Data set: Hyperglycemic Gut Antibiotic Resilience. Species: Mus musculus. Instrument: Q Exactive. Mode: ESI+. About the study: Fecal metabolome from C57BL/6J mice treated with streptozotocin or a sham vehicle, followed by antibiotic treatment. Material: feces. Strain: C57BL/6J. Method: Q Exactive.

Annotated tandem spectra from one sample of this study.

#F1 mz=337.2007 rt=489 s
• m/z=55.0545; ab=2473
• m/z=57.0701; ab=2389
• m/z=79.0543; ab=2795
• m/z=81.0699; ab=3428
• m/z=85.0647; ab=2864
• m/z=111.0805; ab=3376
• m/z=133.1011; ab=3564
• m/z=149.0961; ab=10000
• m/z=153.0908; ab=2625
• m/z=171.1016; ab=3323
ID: C19H29O5+; most likely C19H28O5 as [M+H]+. No structure assigned.
Peak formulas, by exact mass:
171.1016 C9H15O3+ (C10H14O2 lost)
153.0908 C9H13O2+ (C10H16O3 lost)
149.0961 C10H13O+ (C9H16O4 lost)
133.1011 C10H13+
111.0805 C7H11O+
85.0647 C5H9O+
81.0699 C6H9+
79.0543 C6H7+
57.0701 C4H9+
55.0545 C4H7+

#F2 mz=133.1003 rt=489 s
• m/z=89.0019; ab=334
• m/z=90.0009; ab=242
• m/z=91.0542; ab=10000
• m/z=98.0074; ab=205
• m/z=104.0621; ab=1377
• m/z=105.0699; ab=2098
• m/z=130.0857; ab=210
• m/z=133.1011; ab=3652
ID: Ion formula C10H13+; adduct and structure open.
Peak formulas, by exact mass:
133.1011 C10H13+ precursor
105.0699 C8H9+ (C2H4 lost)
104.0621 C8H8+•
91.0542 C7H7+ (C3H6 lost)

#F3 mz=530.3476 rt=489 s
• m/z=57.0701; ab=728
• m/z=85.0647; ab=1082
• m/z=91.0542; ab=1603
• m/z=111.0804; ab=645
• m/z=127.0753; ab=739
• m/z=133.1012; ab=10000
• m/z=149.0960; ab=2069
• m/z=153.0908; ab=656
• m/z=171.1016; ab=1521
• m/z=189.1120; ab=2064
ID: C31H48NO6+; most likely C31H44O6 as [M+NH4]+. No structure assigned. Class: Benzene and substituted derivatives.
Peak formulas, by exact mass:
189.1120 C9H17O4+
171.1016 C9H15O3+
153.0908 C9H13O2+
149.0960 C10H13O+
133.1012 C10H13+
127.0753 C7H11O2+
111.0804 C7H11O+
91.0542 C7H7+
85.0647 C5H9O+
57.0701 C4H9+

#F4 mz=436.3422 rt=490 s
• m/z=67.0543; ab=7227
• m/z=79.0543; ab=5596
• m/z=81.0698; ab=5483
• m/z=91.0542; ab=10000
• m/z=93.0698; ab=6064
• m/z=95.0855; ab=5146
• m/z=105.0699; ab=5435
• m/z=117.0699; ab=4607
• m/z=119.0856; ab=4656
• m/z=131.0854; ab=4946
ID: Ion formula C26H46NO4+; adduct and structure open.
Peak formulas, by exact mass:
131.0854 C10H11+
119.0856 C9H11+
117.0699 C9H9+
105.0699 C8H9+
95.0855 C7H11+
93.0698 C7H9+
91.0542 C7H7+
81.0698 C6H9+
79.0543 C6H7+
67.0543 C5H7+

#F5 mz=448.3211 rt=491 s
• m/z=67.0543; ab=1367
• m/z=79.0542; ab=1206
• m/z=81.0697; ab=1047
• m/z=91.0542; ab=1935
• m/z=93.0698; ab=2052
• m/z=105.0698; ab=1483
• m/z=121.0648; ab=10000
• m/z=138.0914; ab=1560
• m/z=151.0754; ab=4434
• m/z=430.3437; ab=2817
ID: Best ion formula, uncertain: C30H42NO2+.
Peak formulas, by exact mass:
151.0754 C9H11O2+
138.0914 C8H12NO+
121.0648 C8H9O+
105.0698 C8H9+
93.0698 C7H9+
91.0542 C7H7+
81.0697 C6H9+
79.0542 C6H7+
67.0543 C5H7+

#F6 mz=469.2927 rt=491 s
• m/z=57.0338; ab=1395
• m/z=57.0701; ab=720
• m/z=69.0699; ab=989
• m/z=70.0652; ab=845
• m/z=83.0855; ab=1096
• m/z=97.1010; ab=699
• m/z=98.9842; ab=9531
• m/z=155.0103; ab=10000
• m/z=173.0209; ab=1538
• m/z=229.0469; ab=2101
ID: [M+H]+ of LPG O-16:1, C22H45O8P.
Peak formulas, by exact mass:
229.0469 C6H14O7P+
173.0209 C3H10O6P+
155.0103 C3H8O5P+
98.9842 H4O4P+
97.1010 C7H13+
83.0855 C6H11+
69.0699 C5H9+
57.0701 C4H9+
57.0338 C3H5O+

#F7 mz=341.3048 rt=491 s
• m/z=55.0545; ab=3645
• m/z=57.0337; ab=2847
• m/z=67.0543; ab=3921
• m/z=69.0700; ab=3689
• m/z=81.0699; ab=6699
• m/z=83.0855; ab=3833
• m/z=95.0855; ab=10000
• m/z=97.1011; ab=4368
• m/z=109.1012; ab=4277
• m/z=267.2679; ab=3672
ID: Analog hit: MG 18:1 | [M+H-H2O]+ | delta +2.0157 | +H2. Ion formula C21H41O3+. Suggests two more hydrogens (a reduced form). The link is tentative.
Peak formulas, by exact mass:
267.2679 C18H35O+ (C3H6O2 lost)
109.1012 C8H13+
97.1011 C7H13+
95.0855 C7H11+
83.0855 C6H11+
81.0699 C6H9+
69.0700 C5H9+
67.0543 C5H7+
57.0337 C3H5O+
55.0545 C4H7+

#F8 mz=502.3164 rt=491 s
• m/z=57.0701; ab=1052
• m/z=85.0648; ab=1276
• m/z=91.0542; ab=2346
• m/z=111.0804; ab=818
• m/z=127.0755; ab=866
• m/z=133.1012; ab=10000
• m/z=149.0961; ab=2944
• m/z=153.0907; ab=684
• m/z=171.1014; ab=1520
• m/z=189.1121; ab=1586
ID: C29H40O6, [M+NH4]+: CCCc1ccc(C2OC(C(O)CO)C3OC(c4ccc(CCC)cc4)OC(CCC)C3O2)cc1 or an isomer (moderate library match). (Benzene and substituted derivatives).
Peak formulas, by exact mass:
189.1121 C9H17O4+
171.1014 C9H15O3+
153.0907 C9H13O2+
149.0961 C10H13O+
133.1012 C10H13+
91.0542 C7H7+
85.0648 C5H9O+

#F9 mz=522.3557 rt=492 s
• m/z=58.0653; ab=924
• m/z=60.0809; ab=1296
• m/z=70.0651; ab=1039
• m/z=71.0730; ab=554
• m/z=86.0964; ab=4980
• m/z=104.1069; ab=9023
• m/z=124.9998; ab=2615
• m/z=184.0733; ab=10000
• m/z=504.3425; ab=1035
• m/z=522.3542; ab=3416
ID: lysophosphatidylcholine; LPC 18:1; C26H52NO7P; [M+H]+.
Peak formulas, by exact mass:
522.3542 C26H53NO7P+ precursor
504.3425 C26H51NO6P+ (H2O lost)
184.0733 C5H15NO4P+
124.9998 C2H6O4P+
104.1069 C5H14NO+
86.0964 C5H12N+
70.0651 C4H8N+
60.0809 C3H10N+
58.0653 C3H8N+

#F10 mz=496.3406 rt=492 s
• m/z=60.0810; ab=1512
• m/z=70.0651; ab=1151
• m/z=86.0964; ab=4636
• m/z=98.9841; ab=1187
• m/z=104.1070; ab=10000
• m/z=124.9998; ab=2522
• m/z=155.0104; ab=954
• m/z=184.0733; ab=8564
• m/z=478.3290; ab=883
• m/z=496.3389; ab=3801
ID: [M+H]+ of LPC 16:0, C24H50NO7P (rule-based lipid annotation).
Peak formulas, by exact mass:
496.3389 C24H51NO7P+ precursor
478.3290 C24H49NO6P+ (H2O lost)
184.0733 C5H15NO4P+
155.0104 C3H8O5P+
124.9998 C2H6O4P+
104.1070 C5H14NO+
98.9841 H4O4P+
86.0964 C5H12N+
70.0651 C4H8N+
60.0810 C3H10N+

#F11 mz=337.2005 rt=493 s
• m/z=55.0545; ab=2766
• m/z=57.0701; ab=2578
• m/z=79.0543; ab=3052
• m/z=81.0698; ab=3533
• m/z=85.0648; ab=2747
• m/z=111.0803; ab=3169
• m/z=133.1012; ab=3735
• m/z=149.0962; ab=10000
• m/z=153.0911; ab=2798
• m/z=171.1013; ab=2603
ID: C19H29O5+; most likely C19H28O5 as [M+H]+. No structure assigned.
Peak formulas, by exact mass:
171.1013 C9H15O3+ (C10H14O2 lost)
153.0911 C9H13O2+ (C10H16O3 lost)
149.0962 C10H13O+ (C9H16O4 lost)
133.1012 C10H13+
111.0803 C7H11O+
85.0648 C5H9O+
81.0698 C6H9+
79.0543 C6H7+
57.0701 C4H9+
55.0545 C4H7+

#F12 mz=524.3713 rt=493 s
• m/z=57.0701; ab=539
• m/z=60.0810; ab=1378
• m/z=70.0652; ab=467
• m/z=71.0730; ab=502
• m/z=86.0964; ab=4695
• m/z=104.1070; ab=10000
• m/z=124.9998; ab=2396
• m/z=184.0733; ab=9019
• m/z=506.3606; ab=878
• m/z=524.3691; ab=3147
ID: Level 3: LPC 18:0 | C26H54NO7P | [M+H]+.
Peak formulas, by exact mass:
524.3691 C26H55NO7P+ precursor
506.3606 C26H53NO6P+ (H2O lost)
184.0733 C5H15NO4P+
124.9998 C2H6O4P+
104.1070 C5H14NO+
86.0964 C5H12N+
70.0652 C4H8N+
60.0810 C3H10N+
57.0701 C4H9+
